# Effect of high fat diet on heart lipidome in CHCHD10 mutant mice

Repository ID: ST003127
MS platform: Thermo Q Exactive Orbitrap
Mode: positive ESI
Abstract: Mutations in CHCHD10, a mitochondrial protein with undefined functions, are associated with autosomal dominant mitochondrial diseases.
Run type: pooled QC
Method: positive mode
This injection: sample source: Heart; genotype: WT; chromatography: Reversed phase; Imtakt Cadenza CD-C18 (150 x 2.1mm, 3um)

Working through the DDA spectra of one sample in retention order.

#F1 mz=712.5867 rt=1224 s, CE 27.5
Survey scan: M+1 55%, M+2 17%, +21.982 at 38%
- 67.054  74 (C5H7+)
- 81.070  100 (C6H9+)
- 93.070  57 (C7H9+)
- 95.085  93 (C7H11+)
- 107.085  41 (C8H11+)
- 109.101  56 (C8H13+)
- 121.101  66 (C9H13+)
- 131.085  41 (C10H11+)
- 133.101  46 (C10H13+)
- 135.117  42 (C10H15+)
- 363.289  64 (C23H39O3+)
- 365.305  86 (C23H41O3+)
- 387.288  45 (C25H39O3+)
- 389.304  43 (C25H41O3+)
What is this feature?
Ion C45H78NO5+, likely [M+NH4]+ of C45H74O5; structure open.

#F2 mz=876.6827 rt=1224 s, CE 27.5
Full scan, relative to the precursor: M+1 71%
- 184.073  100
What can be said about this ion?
[M+H]+ of PC O-44:6, C52H94NO7P (rule-based lipid annotation).

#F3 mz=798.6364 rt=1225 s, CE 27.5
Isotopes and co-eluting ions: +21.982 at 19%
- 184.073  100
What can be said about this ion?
Lipid: PC O-38:3 (C46H88NO7P, [M+H]+).

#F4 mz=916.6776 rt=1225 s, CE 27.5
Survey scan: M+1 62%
- 86.096  4 (C5H12N+)
- 184.073  100
Best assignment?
Ion C54H95NO8P+, likely [M+H]+ of C54H94NO8P; structure open. Class: Glycerophospholipids.

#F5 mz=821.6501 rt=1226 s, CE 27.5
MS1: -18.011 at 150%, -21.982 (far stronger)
- 70.954  4
- 86.096  29 (C5H12N+)
- 146.982  22 (C2H5NaO4P+)
- 184.073  80
- 185.076  6
- 638.584  100
- 639.589  7
- 762.576  25 (C43H82NNaO6P+ loss of C3H9N)
What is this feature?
Ion C46H91N2NaO6P+, likely [M+Na]+ of C46H91N2O6P; structure open.
